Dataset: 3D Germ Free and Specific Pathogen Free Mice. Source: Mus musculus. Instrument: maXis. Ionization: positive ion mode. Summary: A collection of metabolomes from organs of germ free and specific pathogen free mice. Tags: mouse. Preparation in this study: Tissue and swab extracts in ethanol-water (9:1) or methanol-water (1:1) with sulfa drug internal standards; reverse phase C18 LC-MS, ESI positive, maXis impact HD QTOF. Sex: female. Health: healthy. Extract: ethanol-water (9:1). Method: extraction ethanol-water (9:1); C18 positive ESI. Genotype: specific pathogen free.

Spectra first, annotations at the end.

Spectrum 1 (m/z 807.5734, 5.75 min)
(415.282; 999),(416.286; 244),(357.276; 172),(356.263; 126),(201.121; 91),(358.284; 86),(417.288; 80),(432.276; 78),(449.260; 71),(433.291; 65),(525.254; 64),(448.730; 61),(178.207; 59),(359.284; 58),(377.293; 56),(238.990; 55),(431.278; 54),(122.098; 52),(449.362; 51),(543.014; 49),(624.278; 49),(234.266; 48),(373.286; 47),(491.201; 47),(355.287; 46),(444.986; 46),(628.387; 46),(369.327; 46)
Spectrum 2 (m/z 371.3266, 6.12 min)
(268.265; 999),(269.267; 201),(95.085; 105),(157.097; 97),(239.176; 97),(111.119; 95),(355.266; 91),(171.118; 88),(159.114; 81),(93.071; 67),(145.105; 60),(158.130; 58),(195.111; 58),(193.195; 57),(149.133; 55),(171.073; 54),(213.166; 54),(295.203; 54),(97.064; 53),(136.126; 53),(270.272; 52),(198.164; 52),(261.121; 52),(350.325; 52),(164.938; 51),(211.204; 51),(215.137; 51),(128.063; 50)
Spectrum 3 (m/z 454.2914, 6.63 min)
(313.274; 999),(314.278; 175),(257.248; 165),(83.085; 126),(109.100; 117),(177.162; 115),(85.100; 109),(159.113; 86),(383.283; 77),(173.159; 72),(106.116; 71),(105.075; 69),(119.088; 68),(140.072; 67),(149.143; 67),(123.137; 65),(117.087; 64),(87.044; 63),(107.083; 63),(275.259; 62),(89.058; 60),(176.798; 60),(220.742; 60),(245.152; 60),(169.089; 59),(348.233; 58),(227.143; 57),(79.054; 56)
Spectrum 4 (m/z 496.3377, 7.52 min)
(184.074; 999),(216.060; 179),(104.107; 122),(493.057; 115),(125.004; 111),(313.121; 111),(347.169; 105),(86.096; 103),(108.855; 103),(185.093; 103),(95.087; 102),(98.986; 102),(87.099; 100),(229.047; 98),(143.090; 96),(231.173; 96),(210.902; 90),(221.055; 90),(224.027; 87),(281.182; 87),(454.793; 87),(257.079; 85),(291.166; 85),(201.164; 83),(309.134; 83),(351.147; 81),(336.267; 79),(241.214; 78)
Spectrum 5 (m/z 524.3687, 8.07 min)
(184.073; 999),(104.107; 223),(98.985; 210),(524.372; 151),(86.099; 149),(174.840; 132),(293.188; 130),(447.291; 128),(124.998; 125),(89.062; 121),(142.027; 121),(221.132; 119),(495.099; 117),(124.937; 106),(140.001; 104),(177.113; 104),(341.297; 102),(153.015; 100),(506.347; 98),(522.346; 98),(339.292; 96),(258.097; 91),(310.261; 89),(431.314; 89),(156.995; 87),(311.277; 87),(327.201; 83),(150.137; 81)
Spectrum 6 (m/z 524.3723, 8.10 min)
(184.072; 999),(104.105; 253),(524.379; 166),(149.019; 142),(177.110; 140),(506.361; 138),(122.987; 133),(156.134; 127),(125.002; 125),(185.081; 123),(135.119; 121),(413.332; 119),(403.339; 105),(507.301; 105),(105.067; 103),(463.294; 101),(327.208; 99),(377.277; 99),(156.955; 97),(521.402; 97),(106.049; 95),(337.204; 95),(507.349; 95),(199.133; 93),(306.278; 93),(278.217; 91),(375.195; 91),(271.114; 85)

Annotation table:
1 (807.5734): Composition C48H80NaO8+; not identified further.
Fragment ions: m/z 357.276 C22H38NaO2+
2 (371.3266): Composition C21H43N2O3+; not identified further.
Fragment ions: m/z 93.071 C7H9+; m/z 95.085 C7H11+; m/z 97.064 C6H9O+; m/z 149.133 C11H17+; m/z 157.097 C7H13N2O2+; m/z 193.195 C14H25+; m/z 268.265 C17H34NO+
3 (454.2914): Level 3: LPE 16:0 | C21H44NO7P | [M+H]+. Branching and the place of the chain on the backbone are not determined.
Fragment ions: m/z 79.054 C6H7+; m/z 83.085 C6H11+; m/z 87.044 C4H7O2+; m/z 227.143 C16H19O+; m/z 245.152 C16H21O2+; m/z 257.248 C16H33O2+; m/z 275.259 C16H35O3+; m/z 313.274 C19H37O3+
4 (496.3377): Lipid: LPC 16:0 (C24H50NO7P, [M+H]+). Branching and the place of the chain on the backbone are not determined.
Fragment ions: m/z 86.096 C5H12N+; m/z 104.107 C5H14NO+; m/z 184.074 C5H15NO4P+; m/z 185.093 C6H18O4P+; m/z 201.164 C15H21+; m/z 229.047 C6H14O7P+; m/z 231.173 C16H23O+; m/z 336.267 C17H39NO3P+
5 (524.3687): Lipid: LPC 18:0 (C26H54NO7P, [M+H]+). Branching and the place of the chain on the backbone are not determined.
Fragment ions: m/z 104.107 C5H14NO+; m/z 142.027 C2H9NO4P+; m/z 184.073 C5H15NO4P+; m/z 221.132 C17H17+; m/z 293.188 C14H30O4P+; m/z 524.372 C26H55NO7P+ (precursor)
6 (524.3723): Composition C26H55NO7P+; not identified further. Likely class: Glycerophospholipids. (p = 0.96).
Fragment ions: m/z 106.049 C3H8NO3+; m/z 184.072 C5H15NO4P+; m/z 185.081 C9H13O4+; m/z 199.133 C11H19O3+; m/z 506.361 C26H53NO6P+ (H2O lost)
